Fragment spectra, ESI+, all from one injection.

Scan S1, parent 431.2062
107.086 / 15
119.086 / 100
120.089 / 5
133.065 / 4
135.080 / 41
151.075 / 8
Ion formula C24H31O7+; adduct and structure open. tR 4.9 min.
Peak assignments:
- 151.075: C9H11O2+
- 135.080: C9H11O+
- 133.065: C9H9O+
- 119.086: C9H11+
- 107.086: C8H11+

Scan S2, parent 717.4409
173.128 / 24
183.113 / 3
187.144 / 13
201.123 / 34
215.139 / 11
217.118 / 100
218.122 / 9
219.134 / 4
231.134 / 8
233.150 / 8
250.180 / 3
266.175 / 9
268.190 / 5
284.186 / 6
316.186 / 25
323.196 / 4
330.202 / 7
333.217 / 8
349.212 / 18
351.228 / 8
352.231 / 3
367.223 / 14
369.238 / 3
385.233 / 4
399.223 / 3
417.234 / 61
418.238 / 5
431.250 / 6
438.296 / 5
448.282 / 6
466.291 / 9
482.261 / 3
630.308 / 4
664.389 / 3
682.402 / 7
No confident match or formula. tR 4.9 min.

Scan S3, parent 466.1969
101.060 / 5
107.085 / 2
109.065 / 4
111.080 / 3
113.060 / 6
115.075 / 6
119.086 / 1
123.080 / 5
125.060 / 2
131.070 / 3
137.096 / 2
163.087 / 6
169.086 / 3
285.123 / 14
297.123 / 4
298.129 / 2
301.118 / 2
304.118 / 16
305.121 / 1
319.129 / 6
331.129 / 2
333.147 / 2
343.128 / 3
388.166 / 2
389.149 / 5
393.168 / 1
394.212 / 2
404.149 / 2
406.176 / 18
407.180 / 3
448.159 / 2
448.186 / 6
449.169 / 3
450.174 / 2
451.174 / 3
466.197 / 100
Ion C25H28N3O6+, likely [M+H]+ of C25H27N3O6; structure open. Likely class: Tetrapyrroles and derivatives. tR 4.9 min.
Possible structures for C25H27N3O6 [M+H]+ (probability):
- Uroerythrin, C=CC1=C(C)C(=O)N=C1C=c1[nH]c(=Cc2[nH]c(O)c(C)c2CCC(=O)O)c(CCC(=O)O)c1C, p=37%
- C=CC1=C(C)C(=Cc2[nH]c(C=C3NC(=O)C(C)=C3CCC(=O)O)c(CCC(=O)O)c2C)NC1=O, p=29%
- none of these, p=34%
Peak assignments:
- 466.197: C25H28N3O6+ (precursor)
- 451.174: C24H25N3O6+•
- 449.169: C25H25N2O6+ loss of NH3
- 448.186: C25H26N3O5+ loss of H2O
- 406.176: C23H24N3O4+ loss of C2H4O2
- 404.149: C24H22NO5+ loss of CH6N2O
- 394.212: C23H28N3O3+ loss of C2O3
- 389.149: C23H21N2O4+ loss of C2H7NO2
- 388.166: C23H22N3O3+ loss of C2H6O3
- 343.128: C18H19N2O5+
- 331.129: C17H19N2O5+
- 319.129: C16H19N2O5+
- 304.118: C16H18NO5+
- 301.118: C16H17N2O4+
- 297.123: C17H17N2O3+
- 285.123: C16H17N2O3+
- 169.086: C9H13O3+
- 163.087: C9H11N2O+
- 137.096: C9H13O+
- 131.070: C6H11O3+
- 125.060: C7H9O2+
- 123.080: C8H11O+
- 119.086: C9H11+
- 115.075: C6H11O2+
- 113.060: C6H9O2+
- 111.080: C7H11O+
- 109.065: C7H9O+
- 107.085: C8H11+
- 101.060: C5H9O2+

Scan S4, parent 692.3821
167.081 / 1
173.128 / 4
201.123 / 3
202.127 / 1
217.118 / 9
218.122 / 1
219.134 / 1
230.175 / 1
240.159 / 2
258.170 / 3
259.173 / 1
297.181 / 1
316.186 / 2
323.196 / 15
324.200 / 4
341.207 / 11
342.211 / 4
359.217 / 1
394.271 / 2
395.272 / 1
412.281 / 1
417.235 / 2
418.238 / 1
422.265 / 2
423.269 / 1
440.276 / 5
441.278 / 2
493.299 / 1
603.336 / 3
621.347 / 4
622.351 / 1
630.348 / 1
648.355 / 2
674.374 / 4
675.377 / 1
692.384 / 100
Ion C32H55N5NaO10+, likely [M+Na]+ of C32H55N5O10; structure open. This ion alone may not settle the call. tR 5.0 min.
Peak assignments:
- 692.384: C32H55N5NaO10+ (precursor)
- 674.374: C32H53N5NaO9+ loss of H2O
- 648.355: C30H51N5NaO9+ loss of C2H4O
- 359.217: C17H31N2O6+
- 341.207: C17H29N2O5+
- 323.196: C17H27N2O4+
- 316.186: C14H26N3O5+
- 240.159: C13H22NO3+
- 230.175: C12H24NO3+
- 219.134: C9H19N2O4+
- 217.118: C9H17N2O4+
- 173.128: C8H17N2O2+
- 167.081: C8H11N2O2+

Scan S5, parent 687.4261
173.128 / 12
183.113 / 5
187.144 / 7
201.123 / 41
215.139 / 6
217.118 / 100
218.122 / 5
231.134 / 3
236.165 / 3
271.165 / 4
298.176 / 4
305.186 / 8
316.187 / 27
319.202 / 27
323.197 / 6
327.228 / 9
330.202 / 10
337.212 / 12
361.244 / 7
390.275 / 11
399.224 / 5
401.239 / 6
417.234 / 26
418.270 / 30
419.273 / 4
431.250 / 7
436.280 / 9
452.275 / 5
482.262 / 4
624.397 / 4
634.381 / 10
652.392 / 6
Ion C32H59N6O10+, likely [M+NH4]+ of C32H55N5O10; structure open. Likely class: Peptidomimetics. tR 5.0 min.
Peak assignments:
- 652.392: C32H54N5O9+ loss of H2O + NH3
- 634.381: C32H52N5O8+ loss of 2 H2O + NH3
- 624.397: C31H54N5O8+ loss of CH5NO2
- 482.262: C22H36N5O7+
- 452.275: C23H38N3O6+
- 436.280: C23H38N3O5+
- 431.250: C19H35N4O7+
- 418.270: C23H36N3O4+
- 417.234: C18H33N4O7+
- 390.275: C22H36N3O3+
- 361.244: C16H33N4O5+
- 330.202: C15H28N3O5+
- 319.202: C18H27N2O3+
- 316.187: C14H26N3O5+
- 305.186: C17H25N2O3+
- 217.118: C9H17N2O4+
- 215.139: C10H19N2O3+
- 187.144: C9H19N2O2+
- 183.113: C9H15N2O2+
- 173.128: C8H17N2O2+

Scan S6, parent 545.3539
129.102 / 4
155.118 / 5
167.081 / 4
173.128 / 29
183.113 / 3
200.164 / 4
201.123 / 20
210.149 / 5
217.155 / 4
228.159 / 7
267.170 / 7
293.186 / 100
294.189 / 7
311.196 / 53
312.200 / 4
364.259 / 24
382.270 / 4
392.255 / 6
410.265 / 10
Ion C26H49N4O8+, likely [M+H]+ of C26H48N4O8; structure open. tR 5.2 min.
Possible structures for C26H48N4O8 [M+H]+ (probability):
- CCCCCCCC(=O)NC(C(=O)NC(C(=O)NC(C(=O)NC(C(=O)O)C(C)C)C(C)C)C(C)O)C(C)O (in silico), p=12%
- none of these, p=88%
Peak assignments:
- 410.265: C21H36N3O5+
- 364.259: C20H34N3O3+
- 311.196: C16H27N2O4+
- 293.186: C16H25N2O3+
- 267.170: C14H23N2O3+
- 228.159: C12H22NO3+
- 210.149: C12H20NO2+
- 200.164: C11H22NO2+
- 173.128: C8H17N2O2+
- 155.118: C8H15N2O+

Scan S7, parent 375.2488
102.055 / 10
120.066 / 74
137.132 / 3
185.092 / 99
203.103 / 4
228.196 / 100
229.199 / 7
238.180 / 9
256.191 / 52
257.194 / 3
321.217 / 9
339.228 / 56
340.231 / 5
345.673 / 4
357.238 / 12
Ion C18H35N2O6+, likely [M+H]+ of C18H34N2O6; structure open. Likely class: Carboxylic acids and derivatives. tR 5.2 min.
Possible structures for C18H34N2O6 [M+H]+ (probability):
- CCCCCCCCCC(=O)NC(C(=O)NC(C(=O)O)C(C)O)C(C)O (in silico), p=23%
- none of these, p=77%
Peak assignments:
- 357.238: C18H33N2O5+ loss of H2O
- 339.228: C18H31N2O4+ loss of 2 H2O
- 321.217: C18H29N2O3+ loss of 3 H2O
- 256.191: C14H26NO3+
- 238.180: C14H24NO2+
- 228.196: C13H26NO2+
- 185.092: C8H13N2O3+
- 120.066: C4H10NO3+
- 102.055: C4H8NO2+

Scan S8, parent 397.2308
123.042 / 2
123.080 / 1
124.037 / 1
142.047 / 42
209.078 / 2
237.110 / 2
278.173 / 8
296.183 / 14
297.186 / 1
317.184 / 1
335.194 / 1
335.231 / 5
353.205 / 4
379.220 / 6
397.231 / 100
Ion C18H34N2NaO6+, likely [M+Na]+ of C18H34N2O6; structure open. Likely class: Carboxylic acids and derivatives. tR 5.2 min.
Possible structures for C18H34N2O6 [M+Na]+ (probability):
- CCCCCCCCCC(=O)NC(C(=O)NC(C(=O)O)C(C)O)C(C)O (in silico), p=19%
- none of these, p=81%
Peak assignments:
- 397.231: C18H34N2NaO6+ (precursor)
- 379.220: C18H32N2NaO5+ loss of H2O
- 353.205: C16H30N2NaO5+ loss of C2H4O
- 335.231: C17H32N2NaO3+ loss of CH2O3
- 296.183: C14H27NNaO4+
- 278.173: C14H25NNaO3+
- 209.078: C9H14NaO4+
- 142.047: C4H9NNaO3+
- 123.042: C5H8NaO2+

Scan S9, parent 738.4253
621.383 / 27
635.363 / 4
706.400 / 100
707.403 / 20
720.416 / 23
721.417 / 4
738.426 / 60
Formula C46H54F3N3O2 ([M+H]+), rings plus double bonds: 20. No structure assigned. tR 5.3 min.
Peak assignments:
- 738.426: C46H55F3N3O2+ (precursor)
- 720.416: C46H53F3N3O+ loss of H2O
- 706.400: C45H51F3N3O+ loss of CH4O
- 635.363: C42H46F3N2+

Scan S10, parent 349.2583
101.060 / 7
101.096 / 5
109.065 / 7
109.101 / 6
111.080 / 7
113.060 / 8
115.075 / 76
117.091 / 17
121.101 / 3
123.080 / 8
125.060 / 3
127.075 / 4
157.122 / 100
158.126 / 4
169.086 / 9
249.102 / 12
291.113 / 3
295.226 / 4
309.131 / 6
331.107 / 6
Ion formula C18H37O6+; adduct and structure open. tR 5.3 min.
Peak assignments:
- 295.226: C18H31O3+ loss of 3 H2O
- 169.086: C9H13O3+
- 157.122: C9H17O2+
- 127.075: C7H11O2+
- 123.080: C8H11O+
- 117.091: C6H13O2+
- 115.075: C6H11O2+
- 113.060: C6H9O2+
- 111.080: C7H11O+
- 109.101: C8H13+
- 109.065: C7H9O+
- 101.096: C6H13O+
- 101.060: C5H9O2+

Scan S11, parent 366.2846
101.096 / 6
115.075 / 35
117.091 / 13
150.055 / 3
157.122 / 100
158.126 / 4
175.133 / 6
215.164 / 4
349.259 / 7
Ion C18H40NO6+, likely [M+NH4]+ of C18H36O6; structure open. tR 5.4 min.
Possible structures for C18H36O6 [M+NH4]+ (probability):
- 1,5,9,13,17,21-hexaoxacyclotetracosane, C1COCCCOCCCOCCCOCCCOCCCOC1, p=8%
- CC1COC(C)COC(C)COC(C)COC(C)COC(C)CO1, p=8%
- none of these, p=84%
Peak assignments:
- 349.259: C18H37O6+ loss of NH3
- 175.133: C9H19O3+
- 157.122: C9H17O2+
- 117.091: C6H13O2+
- 115.075: C6H11O2+
- 101.096: C6H13O+

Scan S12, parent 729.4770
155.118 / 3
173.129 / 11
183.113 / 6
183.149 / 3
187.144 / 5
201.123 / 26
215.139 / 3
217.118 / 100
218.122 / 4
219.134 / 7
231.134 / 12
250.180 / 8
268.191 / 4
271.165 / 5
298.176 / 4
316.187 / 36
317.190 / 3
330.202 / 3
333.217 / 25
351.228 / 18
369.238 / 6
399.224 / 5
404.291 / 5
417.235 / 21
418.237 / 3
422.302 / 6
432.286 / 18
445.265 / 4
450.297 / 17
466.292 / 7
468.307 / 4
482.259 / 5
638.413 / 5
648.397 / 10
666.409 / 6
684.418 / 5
No confident match or formula. tR 5.4 min.

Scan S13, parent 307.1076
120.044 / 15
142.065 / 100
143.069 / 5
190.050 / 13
Ion C18H15N2O3+, likely [M+H]+ of C18H14N2O3; structure open. tR 5.5 min.
Peak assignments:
- 190.050: C10H8NO3+
- 142.065: C10H8N+
- 120.044: C7H6NO+

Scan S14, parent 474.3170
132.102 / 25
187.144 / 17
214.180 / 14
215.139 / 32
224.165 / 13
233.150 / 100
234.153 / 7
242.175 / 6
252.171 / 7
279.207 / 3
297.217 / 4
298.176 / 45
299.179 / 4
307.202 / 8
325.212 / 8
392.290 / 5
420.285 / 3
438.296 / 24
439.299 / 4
Ion C23H44N3O7+, likely [M+H]+ of C23H43N3O7; structure open. tR 5.6 min.
Peak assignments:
- 438.296: C23H40N3O5+ loss of 2 H2O
- 392.290: C22H38N3O3+ loss of CH6O4
- 325.212: C17H29N2O4+
- 298.176: C14H24N3O4+
- 252.171: C13H22N3O2+
- 242.175: C13H24NO3+
- 233.150: C10H21N2O4+
- 224.165: C13H22NO2+
- 215.139: C10H19N2O3+
- 214.180: C12H24NO2+
- 187.144: C9H19N2O2+
- 132.102: C6H14NO2+

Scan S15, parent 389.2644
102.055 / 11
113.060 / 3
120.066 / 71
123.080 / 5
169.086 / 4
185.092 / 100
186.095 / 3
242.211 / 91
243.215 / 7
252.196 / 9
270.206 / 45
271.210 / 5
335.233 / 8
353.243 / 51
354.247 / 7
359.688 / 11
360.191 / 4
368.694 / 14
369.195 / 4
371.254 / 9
Ion C19H37N2O6+, likely [M+H]+ of C19H36N2O6; structure open. Likely class: Carboxylic acids and derivatives. tR 5.7 min.
Peak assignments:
- 371.254: C19H35N2O5+ loss of H2O
- 353.243: C19H33N2O4+ loss of 2 H2O
- 335.233: C19H31N2O3+ loss of 3 H2O
- 270.206: C15H28NO3+
- 252.196: C15H26NO2+
- 242.211: C14H28NO2+
- 185.092: C8H13N2O3+
- 169.086: C9H13O3+
- 123.080: C8H11O+
- 120.066: C4H10NO3+
- 102.055: C4H8NO2+

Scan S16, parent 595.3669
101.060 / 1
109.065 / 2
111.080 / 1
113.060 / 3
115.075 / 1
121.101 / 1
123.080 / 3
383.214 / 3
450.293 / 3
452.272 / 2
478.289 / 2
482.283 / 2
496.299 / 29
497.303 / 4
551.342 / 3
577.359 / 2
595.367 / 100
Ion C28H52N4NaO8+, likely [M+Na]+ of C28H52N4O8; structure open. tR 5.9 min.
Peak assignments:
- 595.367: C28H52N4NaO8+ (precursor)
- 577.359: C28H50N4NaO7+ loss of H2O
- 496.299: C23H43N3NaO7+ loss of C5H9NO
- 482.283: C22H41N3NaO7+
- 452.272: C21H39N3NaO6+
- 450.293: C22H41N3NaO5+
- 123.080: C8H11O+
- 115.075: C6H11O2+
- 113.060: C6H9O2+
- 109.065: C7H9O+
- 101.060: C5H9O2+

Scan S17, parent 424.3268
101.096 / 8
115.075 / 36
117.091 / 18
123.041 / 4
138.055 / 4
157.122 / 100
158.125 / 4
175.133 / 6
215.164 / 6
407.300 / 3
Ion C21H46NO7+, likely [M+NH4]+ of C21H42O7; structure open. Likely class: Organooxygen compounds. tR 5.9 min.
Possible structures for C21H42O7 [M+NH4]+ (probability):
- C=CCOCC(C)OCC(C)OCC(C)OCC(C)OCC(C)OCC(C)O, p=46%
- none of these, p=54%
Peak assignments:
- 215.164: C12H23O3+
- 175.133: C9H19O3+
- 157.122: C9H17O2+
- 117.091: C6H13O2+
- 115.075: C6H11O2+
- 101.096: C6H13O+

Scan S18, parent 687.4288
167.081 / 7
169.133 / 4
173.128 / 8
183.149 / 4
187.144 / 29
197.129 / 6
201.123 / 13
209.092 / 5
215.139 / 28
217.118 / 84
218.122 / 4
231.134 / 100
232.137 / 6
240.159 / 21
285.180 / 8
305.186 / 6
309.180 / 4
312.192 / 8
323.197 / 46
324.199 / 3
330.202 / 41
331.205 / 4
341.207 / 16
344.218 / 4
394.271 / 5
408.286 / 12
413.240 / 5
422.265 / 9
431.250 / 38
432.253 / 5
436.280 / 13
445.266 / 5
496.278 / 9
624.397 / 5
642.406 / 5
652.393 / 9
Ion C32H59N6O10+, likely [M+NH4]+ of C32H55N5O10; structure open. tR 5.9 min.
Peak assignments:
- 652.393: C32H54N5O9+ loss of H2O + NH3
- 642.406: C31H56N5O9+ loss of CH3NO
- 624.397: C31H54N5O8+ loss of CH5NO2
- 496.278: C23H38N5O7+
- 445.266: C20H37N4O7+
- 436.280: C23H38N3O5+
- 431.250: C19H35N4O7+
- 422.265: C22H36N3O5+
- 408.286: C22H38N3O4+
- 394.271: C21H36N3O4+
- 330.202: C15H28N3O5+
- 312.192: C15H26N3O4+
- 305.186: C17H25N2O3+
- 285.180: C14H25N2O4+
- 240.159: C13H22NO3+
- 231.134: C10H19N2O4+
- 217.118: C9H17N2O4+
- 215.139: C10H19N2O3+
- 209.092: C10H13N2O3+
- 197.129: C10H17N2O2+
- 187.144: C9H19N2O2+
- 173.128: C8H17N2O2+
- 167.081: C8H11N2O2+

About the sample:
Species: Streptomyces sp.
MS platform: Q Exactive
Extract: methanol
Method: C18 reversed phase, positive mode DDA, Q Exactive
Medium: ISP-2 agar
Material: culture extract
Time: 14 days
Dataset: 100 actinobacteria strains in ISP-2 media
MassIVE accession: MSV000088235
